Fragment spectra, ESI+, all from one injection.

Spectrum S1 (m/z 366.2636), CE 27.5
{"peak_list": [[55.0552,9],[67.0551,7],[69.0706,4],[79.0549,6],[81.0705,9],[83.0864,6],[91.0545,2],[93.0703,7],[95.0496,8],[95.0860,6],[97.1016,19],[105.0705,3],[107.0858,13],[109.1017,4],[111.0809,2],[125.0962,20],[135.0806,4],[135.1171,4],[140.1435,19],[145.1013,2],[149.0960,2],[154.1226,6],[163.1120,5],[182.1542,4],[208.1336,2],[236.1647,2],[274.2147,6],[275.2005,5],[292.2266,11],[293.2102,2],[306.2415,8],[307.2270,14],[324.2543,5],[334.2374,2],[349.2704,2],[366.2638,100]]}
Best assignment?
The ion is C21H36NO4+. Estimated probability 0.99.
Peak assignments: 55.0552 C4H7+; 67.0551 C5H7+; 69.0706 C5H9+; 79.0549 C6H7+; 81.0705 C6H9+; 83.0864 C6H11+; 91.0545 C7H7+; 93.0703 C7H9+; 95.0496 C6H7O+; 95.0860 C7H11+; 97.1016 C7H13+; 105.0705 C8H9+; 107.0858 C8H11+; 109.1017 C8H13+; 111.0809 C7H11O+; 125.0962 C8H13O+; 135.0806 C9H11O+; 135.1171 C10H15+; 140.1435 C9H18N+; 145.1013 C11H13+; 149.0960 C10H13O+; 154.1226 C9H16NO+; 163.1120 C11H15O+; 182.1542 C11H20NO+; 208.1336 C12H18NO2+; 236.1647 C14H22NO2+; 275.2005 C18H27O2+ (C3H9NO2 lost); 292.2266 C18H30NO2+ (C3H6O2 lost); 307.2270 C19H31O3+ (C2H5NO lost); 324.2543 C19H34NO3+ (C2H2O lost); 334.2374 C20H32NO3+ (CH4O lost); 366.2638 C21H36NO4+ precursor

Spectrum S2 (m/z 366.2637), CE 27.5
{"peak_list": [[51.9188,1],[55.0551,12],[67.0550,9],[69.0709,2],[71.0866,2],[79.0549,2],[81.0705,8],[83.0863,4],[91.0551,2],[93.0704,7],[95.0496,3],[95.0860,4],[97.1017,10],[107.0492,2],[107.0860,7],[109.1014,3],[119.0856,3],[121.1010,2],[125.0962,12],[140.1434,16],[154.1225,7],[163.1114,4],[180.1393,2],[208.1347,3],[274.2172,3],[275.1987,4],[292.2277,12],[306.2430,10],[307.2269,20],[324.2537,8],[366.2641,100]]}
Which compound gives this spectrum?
The ion is C21H36NO4+. Estimated probability 0.99.
Peak assignments: 55.0551 C4H7+; 67.0550 C5H7+; 69.0709 C5H9+; 71.0866 C5H11+; 79.0549 C6H7+; 81.0705 C6H9+; 83.0863 C6H11+; 91.0551 C7H7+; 93.0704 C7H9+; 95.0496 C6H7O+; 95.0860 C7H11+; 97.1017 C7H13+; 107.0492 C7H7O+; 107.0860 C8H11+; 109.1014 C8H13+; 119.0856 C9H11+; 121.1010 C9H13+; 125.0962 C8H13O+; 140.1434 C9H18N+; 154.1225 C9H16NO+; 163.1114 C11H15O+; 180.1393 C11H18NO+; 274.2172 C18H28NO+ (C3H8O3 lost); 292.2277 C18H30NO2+ (C3H6O2 lost); 306.2430 C19H32NO2+ (C2H4O2 lost); 307.2269 C19H31O3+ (C2H5NO lost); 324.2537 C19H34NO3+ (C2H2O lost); 366.2641 C21H36NO4+ precursor

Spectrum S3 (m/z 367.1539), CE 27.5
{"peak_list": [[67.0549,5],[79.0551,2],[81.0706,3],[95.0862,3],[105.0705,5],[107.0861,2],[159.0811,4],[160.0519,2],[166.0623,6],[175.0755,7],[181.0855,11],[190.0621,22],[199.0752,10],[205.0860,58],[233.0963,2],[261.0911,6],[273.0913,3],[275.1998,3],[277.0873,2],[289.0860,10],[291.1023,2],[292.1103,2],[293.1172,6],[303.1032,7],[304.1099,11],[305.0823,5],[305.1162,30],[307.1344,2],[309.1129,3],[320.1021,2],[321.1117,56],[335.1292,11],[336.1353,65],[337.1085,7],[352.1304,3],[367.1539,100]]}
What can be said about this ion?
The ion is C22H23O5+. Estimated probability 1.00.
Peak assignments: 67.0549 C5H7+; 81.0706 C6H9+; 95.0862 C7H11+; 105.0705 C8H9+; 159.0811 C11H11O+; 175.0755 C11H11O2+; 181.0855 C10H13O3+; 190.0621 C11H10O3+•; 199.0752 C13H11O2+; 205.0860 C12H13O3+; 261.0911 C18H13O2+; 273.0913 C19H13O2+ (C3H10O3 lost); 289.0860 C19H13O3+ (C3H10O2 lost); 293.1172 C19H17O3+ (C3H6O2 lost); 303.1032 C20H15O3+ (C2H8O2 lost); 304.1099 C20H16O3+•; 305.0823 C19H13O4+ (C3H10O lost); 321.1117 C20H17O4+ (C2H6O lost); 335.1292 C21H19O4+ (CH4O lost); 336.1353 C21H20O4+•; 337.1085 C20H17O5+ (C2H6 lost); 367.1539 C22H23O5+ precursor

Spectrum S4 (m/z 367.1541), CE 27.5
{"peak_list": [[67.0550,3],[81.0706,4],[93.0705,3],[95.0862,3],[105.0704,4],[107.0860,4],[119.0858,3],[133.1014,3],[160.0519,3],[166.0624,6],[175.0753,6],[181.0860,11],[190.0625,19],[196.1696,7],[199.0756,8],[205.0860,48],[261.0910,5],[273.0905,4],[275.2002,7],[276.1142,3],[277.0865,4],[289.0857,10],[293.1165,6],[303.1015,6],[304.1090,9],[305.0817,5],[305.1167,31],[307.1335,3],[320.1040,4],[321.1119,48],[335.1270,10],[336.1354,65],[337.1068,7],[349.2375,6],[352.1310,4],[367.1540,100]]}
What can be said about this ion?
The ion is C22H23O5+. Estimated probability 1.00.
Peak assignments: 67.0550 C5H7+; 81.0706 C6H9+; 93.0705 C7H9+; 95.0862 C7H11+; 105.0704 C8H9+; 107.0860 C8H11+; 119.0858 C9H11+; 133.1014 C10H13+; 175.0753 C11H11O2+; 181.0860 C10H13O3+; 190.0625 C11H10O3+•; 199.0756 C13H11O2+; 205.0860 C12H13O3+; 261.0910 C18H13O2+; 273.0905 C19H13O2+ (C3H10O3 lost); 277.0865 C18H13O3+ (C4H10O2 lost); 289.0857 C19H13O3+ (C3H10O2 lost); 303.1015 C20H15O3+ (C2H8O2 lost); 304.1090 C20H16O3+•; 305.0817 C19H13O4+ (C3H10O lost); 305.1167 C20H17O3+ (C2H6O2 lost); 307.1335 C20H19O3+ (C2H4O2 lost); 321.1119 C20H17O4+ (C2H6O lost); 336.1354 C21H20O4+•; 337.1068 C20H17O5+ (C2H6 lost); 367.1540 C22H23O5+ precursor

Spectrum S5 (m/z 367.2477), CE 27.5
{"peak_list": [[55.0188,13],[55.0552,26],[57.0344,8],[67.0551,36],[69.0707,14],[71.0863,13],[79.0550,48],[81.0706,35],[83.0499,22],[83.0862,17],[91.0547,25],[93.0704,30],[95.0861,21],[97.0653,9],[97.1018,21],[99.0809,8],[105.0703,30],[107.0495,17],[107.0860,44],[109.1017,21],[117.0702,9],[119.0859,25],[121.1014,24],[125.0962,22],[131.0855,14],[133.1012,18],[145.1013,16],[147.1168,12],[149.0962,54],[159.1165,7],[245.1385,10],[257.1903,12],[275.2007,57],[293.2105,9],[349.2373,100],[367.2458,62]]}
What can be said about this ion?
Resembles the [M+H-H2O]+ spectrum of FA 18:2;O3 (m/z 311.2217); the precursor differs by +C3H4O. Ion formula C21H35O5+. The link is tentative. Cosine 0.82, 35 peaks.
Peak assignments: 55.0552 C4H7+; 67.0551 C5H7+; 69.0707 C5H9+; 79.0550 C6H7+; 81.0706 C6H9+; 83.0499 C5H7O+; 83.0862 C6H11+; 91.0547 C7H7+; 93.0704 C7H9+; 95.0861 C7H11+; 97.0653 C6H9O+; 97.1018 C7H13+; 105.0703 C8H9+; 107.0860 C8H11+; 109.1017 C8H13+; 117.0702 C9H9+; 119.0859 C9H11+; 121.1014 C9H13+; 125.0962 C8H13O+; 131.0855 C10H11+; 133.1012 C10H13+; 145.1013 C11H13+; 147.1168 C11H15+; 149.0962 C10H13O+; 159.1165 C12H15+; 257.1903 C18H25O+; 275.2007 C18H27O2+ (C3H8O3 lost); 349.2373 C21H33O4+ (H2O lost); 367.2458 C21H35O5+ precursor

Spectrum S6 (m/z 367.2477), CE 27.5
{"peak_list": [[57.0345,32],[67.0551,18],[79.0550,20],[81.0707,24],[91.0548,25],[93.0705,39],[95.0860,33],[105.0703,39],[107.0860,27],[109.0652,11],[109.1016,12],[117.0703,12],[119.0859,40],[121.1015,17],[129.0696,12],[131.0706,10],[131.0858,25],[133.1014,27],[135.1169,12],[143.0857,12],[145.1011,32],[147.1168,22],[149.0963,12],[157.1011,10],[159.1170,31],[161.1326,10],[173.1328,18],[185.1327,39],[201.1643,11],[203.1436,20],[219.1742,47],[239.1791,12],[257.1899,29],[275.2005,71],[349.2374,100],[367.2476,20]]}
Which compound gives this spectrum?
The ion is C21H35O5+. Estimated probability 0.99.
Peak assignments: 57.0345 C3H5O+; 67.0551 C5H7+; 79.0550 C6H7+; 81.0707 C6H9+; 91.0548 C7H7+; 93.0705 C7H9+; 95.0860 C7H11+; 105.0703 C8H9+; 107.0860 C8H11+; 109.0652 C7H9O+; 109.1016 C8H13+; 117.0703 C9H9+; 119.0859 C9H11+; 121.1015 C9H13+; 129.0696 C10H9+; 131.0706 C6H11O3+; 131.0858 C10H11+; 133.1014 C10H13+; 135.1169 C10H15+; 143.0857 C11H11+; 145.1011 C11H13+; 147.1168 C11H15+; 149.0963 C10H13O+; 157.1011 C12H13+; 159.1170 C12H15+; 161.1326 C12H17+; 173.1328 C13H17+; 185.1327 C14H17+; 201.1643 C15H21+; 203.1436 C14H19O+; 219.1742 C15H23O+; 239.1791 C18H23+; 257.1899 C18H25O+; 275.2005 C18H27O2+ (C3H8O3 lost); 349.2374 C21H33O4+ (H2O lost); 367.2476 C21H35O5+ precursor

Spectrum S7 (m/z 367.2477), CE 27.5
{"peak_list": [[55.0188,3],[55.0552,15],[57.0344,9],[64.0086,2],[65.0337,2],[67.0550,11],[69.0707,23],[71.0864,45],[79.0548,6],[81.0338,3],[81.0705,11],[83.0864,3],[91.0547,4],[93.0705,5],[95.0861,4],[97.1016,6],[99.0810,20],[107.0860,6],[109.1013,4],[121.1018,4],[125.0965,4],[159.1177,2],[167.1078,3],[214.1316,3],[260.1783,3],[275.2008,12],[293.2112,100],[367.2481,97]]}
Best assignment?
The ion is C21H35O5+. Estimated probability 0.96.
Peak assignments: 55.0552 C4H7+; 57.0344 C3H5O+; 67.0550 C5H7+; 69.0707 C5H9+; 71.0864 C5H11+; 79.0548 C6H7+; 81.0705 C6H9+; 93.0705 C7H9+; 95.0861 C7H11+; 97.1016 C7H13+; 99.0810 C6H11O+; 107.0860 C8H11+; 121.1018 C9H13+; 275.2008 C18H27O2+ (C3H8O3 lost); 293.2112 C18H29O3+ (C3H6O2 lost); 367.2481 C21H35O5+ precursor

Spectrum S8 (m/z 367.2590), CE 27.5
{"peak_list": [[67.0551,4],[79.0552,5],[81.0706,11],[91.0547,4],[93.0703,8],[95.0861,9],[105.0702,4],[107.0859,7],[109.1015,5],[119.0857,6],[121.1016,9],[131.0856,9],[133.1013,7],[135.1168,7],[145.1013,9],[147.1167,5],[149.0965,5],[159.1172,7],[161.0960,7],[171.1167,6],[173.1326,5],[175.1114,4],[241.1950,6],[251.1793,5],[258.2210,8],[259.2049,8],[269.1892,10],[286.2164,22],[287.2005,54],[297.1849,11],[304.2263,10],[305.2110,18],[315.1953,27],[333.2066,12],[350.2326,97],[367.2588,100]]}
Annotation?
The ion is C20H35N2O4+. Estimated probability 0.99.
Peak assignments: 67.0551 C5H7+; 79.0552 C6H7+; 81.0706 C6H9+; 91.0547 C7H7+; 93.0703 C7H9+; 95.0861 C7H11+; 105.0702 C8H9+; 107.0859 C8H11+; 109.1015 C8H13+; 119.0857 C9H11+; 121.1016 C9H13+; 131.0856 C10H11+; 133.1013 C10H13+; 135.1168 C10H15+; 145.1013 C11H13+; 147.1167 C11H15+; 149.0965 C10H13O+; 159.1172 C12H15+; 161.0960 C11H13O+; 171.1167 C13H15+; 173.1326 C13H17+; 175.1114 C12H15O+; 241.1950 C18H25+; 251.1793 C19H23+; 286.2164 C19H28NO+ (CH7NO3 lost); 287.2005 C19H27O2+ (CH8N2O2 lost); 305.2110 C19H29O3+ (CH6N2O lost); 350.2326 C20H32NO4+ (NH3 lost); 367.2588 C20H35N2O4+ precursor

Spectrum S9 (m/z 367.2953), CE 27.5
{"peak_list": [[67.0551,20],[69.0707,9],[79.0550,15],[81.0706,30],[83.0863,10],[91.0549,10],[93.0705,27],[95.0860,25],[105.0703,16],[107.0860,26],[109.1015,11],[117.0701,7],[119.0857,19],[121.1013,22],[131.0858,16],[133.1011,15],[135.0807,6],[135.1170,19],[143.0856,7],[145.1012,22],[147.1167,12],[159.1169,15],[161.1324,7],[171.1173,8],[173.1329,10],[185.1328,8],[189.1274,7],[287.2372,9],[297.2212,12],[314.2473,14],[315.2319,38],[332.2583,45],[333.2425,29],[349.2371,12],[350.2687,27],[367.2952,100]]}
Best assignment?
Tentative composition C21H39N2O3+. Estimated probability 0.65.
Peak assignments: 67.0551 C5H7+; 69.0707 C5H9+; 79.0550 C6H7+; 81.0706 C6H9+; 83.0863 C6H11+; 91.0549 C7H7+; 93.0705 C7H9+; 95.0860 C7H11+; 105.0703 C8H9+; 107.0860 C8H11+; 109.1015 C8H13+; 117.0701 C9H9+; 119.0857 C9H11+; 121.1013 C9H13+; 131.0858 C10H11+; 133.1011 C10H13+; 135.0807 C9H11O+; 135.1170 C10H15+; 143.0856 C11H11+; 145.1012 C11H13+; 147.1167 C11H15+; 159.1169 C12H15+; 161.1324 C12H17+; 171.1173 C13H15+; 173.1329 C13H17+; 185.1328 C14H17+; 189.1274 C13H17O+; 287.2372 C20H31O+ (CH8N2O2 lost); 314.2473 C21H32NO+ (2 H2O + NH3 lost); 332.2583 C21H34NO2+ (H2O + NH3 lost); 350.2687 C21H36NO3+ (NH3 lost); 367.2952 C21H39N2O3+ precursor

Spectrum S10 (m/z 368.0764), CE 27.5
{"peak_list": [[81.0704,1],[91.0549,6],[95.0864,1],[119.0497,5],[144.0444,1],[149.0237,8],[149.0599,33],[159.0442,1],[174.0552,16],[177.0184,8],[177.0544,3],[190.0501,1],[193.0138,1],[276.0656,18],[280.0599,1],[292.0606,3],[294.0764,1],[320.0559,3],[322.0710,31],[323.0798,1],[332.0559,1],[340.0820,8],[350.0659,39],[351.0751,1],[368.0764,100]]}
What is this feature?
C19H14NO7+; most likely C19H13NO7 as [M+H]+. No structure assigned. Estimated probability 0.97.
Peak assignments: 91.0549 C7H7+; 119.0497 C8H7O+; 149.0237 C8H5O3+; 149.0599 C9H9O2+; 174.0552 C10H8NO2+; 177.0184 C9H5O4+; 177.0544 C10H9O3+; 276.0656 C17H10NO3+ (C2H4O4 lost); 292.0606 C17H10NO4+ (C2H4O3 lost); 320.0559 C18H10NO5+ (CH4O2 lost); 322.0710 C18H12NO5+ (CH2O2 lost); 340.0820 C18H14NO6+ (CO lost); 350.0659 C19H12NO6+ (H2O lost); 368.0764 C19H14NO7+ precursor

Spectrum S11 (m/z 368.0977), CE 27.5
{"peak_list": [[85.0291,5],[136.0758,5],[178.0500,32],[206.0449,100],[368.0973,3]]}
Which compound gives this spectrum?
The ion is C16H18NO9+. Estimated probability 1.00.
Peak assignments: 85.0291 C4H5O2+; 136.0758 C8H10NO+; 178.0500 C9H8NO3+; 206.0449 C10H8NO4+; 368.0973 C16H18NO9+ precursor

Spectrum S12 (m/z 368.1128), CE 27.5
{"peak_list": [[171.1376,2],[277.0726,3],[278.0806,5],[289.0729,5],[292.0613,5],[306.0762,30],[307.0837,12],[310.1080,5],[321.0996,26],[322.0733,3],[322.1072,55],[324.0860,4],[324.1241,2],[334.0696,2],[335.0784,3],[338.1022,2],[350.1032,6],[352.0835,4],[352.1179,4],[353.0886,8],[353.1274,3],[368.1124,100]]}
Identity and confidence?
C20H18NO6+; most likely C20H17NO6 as [M+H]+. No structure assigned. Estimated probability 0.95.
Peak assignments: 292.0613 C17H10NO4+ (C3H8O2 lost); 306.0762 C18H12NO4+ (C2H6O2 lost); 307.0837 C18H13NO4+•; 310.1080 C18H16NO4+ (C2H2O2 lost); 321.0996 C19H15NO4+•; 322.1072 C19H16NO4+ (CH2O2 lost); 350.1032 C20H16NO5+ (H2O lost); 368.1124 C20H18NO6+ precursor

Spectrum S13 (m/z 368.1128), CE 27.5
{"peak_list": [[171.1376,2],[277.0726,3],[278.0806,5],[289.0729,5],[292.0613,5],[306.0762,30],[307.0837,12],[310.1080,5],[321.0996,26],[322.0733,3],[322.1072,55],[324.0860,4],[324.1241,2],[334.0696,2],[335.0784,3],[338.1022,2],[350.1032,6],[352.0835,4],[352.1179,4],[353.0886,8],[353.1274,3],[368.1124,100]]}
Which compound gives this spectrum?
C20H18NO6+; most likely C20H17NO6 as [M+H]+. No structure assigned. Estimated probability 0.95.
Peak assignments: 292.0613 C17H10NO4+ (C3H8O2 lost); 306.0762 C18H12NO4+ (C2H6O2 lost); 307.0837 C18H13NO4+•; 310.1080 C18H16NO4+ (C2H2O2 lost); 321.0996 C19H15NO4+•; 322.1072 C19H16NO4+ (CH2O2 lost); 350.1032 C20H16NO5+ (H2O lost); 368.1124 C20H18NO6+ precursor

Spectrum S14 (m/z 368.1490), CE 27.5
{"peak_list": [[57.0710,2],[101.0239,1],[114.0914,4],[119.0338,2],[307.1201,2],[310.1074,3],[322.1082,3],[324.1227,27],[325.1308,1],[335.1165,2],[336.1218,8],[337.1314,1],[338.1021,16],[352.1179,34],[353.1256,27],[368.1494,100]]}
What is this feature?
The ion is C21H22NO5+. Estimated probability 1.00.
Peak assignments: 114.0914 C6H12NO+; 119.0338 C4H7O4+; 310.1074 C18H16NO4+ (C3H6O lost); 322.1082 C19H16NO4+ (C2H6O lost); 324.1227 C19H18NO4+ (C2H4O lost); 338.1021 C19H16NO5+ (C2H6 lost); 352.1179 C20H18NO5+ (CH4 lost); 353.1256 C20H19NO5+•; 368.1494 C21H22NO5+ precursor
Ranked candidates: 0.10 8-oxopseudopalmatine, COc1cc2c(cc1OC)-c1cc3cc(OC)c(OC)cc3c(=O)n1CC2 as [M+H]+; 0.06 COc1cc2c(cc1OC)-c1c(O)c3ccc(OC)c(OC)c3c[n+]1CC2 as [M]+; 0.84 none of these

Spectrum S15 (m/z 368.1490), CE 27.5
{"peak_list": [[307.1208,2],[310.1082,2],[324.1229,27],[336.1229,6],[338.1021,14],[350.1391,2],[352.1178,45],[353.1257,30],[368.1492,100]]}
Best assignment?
The ion is C21H22NO5+. Estimated probability 1.00.
Peak assignments: 310.1082 C18H16NO4+ (C3H6O lost); 324.1229 C19H18NO4+ (C2H4O lost); 336.1229 C20H18NO4+ (CH4O lost); 338.1021 C19H16NO5+ (C2H6 lost); 352.1178 C20H18NO5+ (CH4 lost); 353.1257 C20H19NO5+•; 368.1492 C21H22NO5+ precursor
Ranked candidates: 0.10 8-oxopseudopalmatine, COc1cc2c(cc1OC)-c1cc3cc(OC)c(OC)cc3c(=O)n1CC2 as [M+H]+; 0.06 COc1cc2c(cc1OC)-c1c(O)c3ccc(OC)c(OC)c3c[n+]1CC2 as [M]+; 0.84 none of these

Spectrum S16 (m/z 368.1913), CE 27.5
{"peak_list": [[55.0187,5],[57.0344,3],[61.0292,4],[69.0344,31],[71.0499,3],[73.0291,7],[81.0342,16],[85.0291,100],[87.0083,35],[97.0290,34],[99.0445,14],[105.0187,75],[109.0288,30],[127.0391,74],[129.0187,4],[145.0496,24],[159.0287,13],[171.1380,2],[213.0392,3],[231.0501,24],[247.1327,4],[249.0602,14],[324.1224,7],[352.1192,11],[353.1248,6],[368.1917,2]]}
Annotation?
C15H30NO9+; most likely C15H26O9 as [M+NH4]+. No structure assigned. Likely class: Fatty Acyls. Estimated probability 1.00.
Peak assignments: 55.0187 C3H3O+; 61.0292 C2H5O2+; 69.0344 C4H5O+; 73.0291 C3H5O2+; 81.0342 C5H5O+; 85.0291 C4H5O2+; 87.0083 C3H3O3+; 97.0290 C5H5O2+; 99.0445 C5H7O2+; 105.0187 C3H5O4+; 109.0288 C6H5O2+; 127.0391 C6H7O3+; 129.0187 C5H5O4+; 145.0496 C6H9O4+; 159.0287 C6H7O5+; 368.1917 C15H30NO9+ precursor
Ranked candidates for C15H26O9 [M+NH4]+: 0.18 CCCCCCOC1OC(COC(=O)CC(=O)O)C(O)C(O)C1O (in silico); 0.82 none of these

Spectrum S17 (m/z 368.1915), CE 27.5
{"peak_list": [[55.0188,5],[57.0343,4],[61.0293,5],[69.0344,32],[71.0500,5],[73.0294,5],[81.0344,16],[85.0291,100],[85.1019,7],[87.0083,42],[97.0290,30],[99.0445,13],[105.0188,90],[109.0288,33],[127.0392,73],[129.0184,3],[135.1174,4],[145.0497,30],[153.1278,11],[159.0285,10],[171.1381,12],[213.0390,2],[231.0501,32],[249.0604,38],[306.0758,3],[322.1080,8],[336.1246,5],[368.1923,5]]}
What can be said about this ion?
C15H30NO9+; most likely C15H26O9 as [M+NH4]+. No structure assigned. Likely class: Fatty Acyls. Estimated probability 0.99.
Peak assignments: 55.0188 C3H3O+; 57.0343 C3H5O+; 61.0293 C2H5O2+; 69.0344 C4H5O+; 71.0500 C4H7O+; 73.0294 C3H5O2+; 81.0344 C5H5O+; 85.0291 C4H5O2+; 85.1019 C6H13+; 87.0083 C3H3O3+; 97.0290 C5H5O2+; 99.0445 C5H7O2+; 105.0188 C3H5O4+; 109.0288 C6H5O2+; 127.0392 C6H7O3+; 135.1174 C10H15+; 145.0497 C6H9O4+; 153.1278 C10H17O+; 159.0285 C6H7O5+; 171.1381 C10H19O2+; 368.1923 C15H30NO9+ precursor
Ranked candidates for C15H26O9 [M+NH4]+: 0.18 CCCCCCOC1OC(COC(=O)CC(=O)O)C(O)C(O)C1O (in silico); 0.82 none of these

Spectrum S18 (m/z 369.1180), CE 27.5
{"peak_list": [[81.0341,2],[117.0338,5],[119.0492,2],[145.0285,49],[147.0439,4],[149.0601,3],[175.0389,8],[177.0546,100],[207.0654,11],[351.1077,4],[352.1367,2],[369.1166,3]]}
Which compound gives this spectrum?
The ion is C17H21O9+. Estimated probability 1.00.
Peak assignments: 117.0338 C8H5O+; 145.0285 C9H5O2+; 175.0389 C10H7O3+; 177.0546 C10H9O3+; 207.0654 C11H11O4+; 369.1166 C17H21O9+ precursor

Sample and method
Species named by the depositors: Astragalus membranaceus
Instrument: Q Exactive
Title: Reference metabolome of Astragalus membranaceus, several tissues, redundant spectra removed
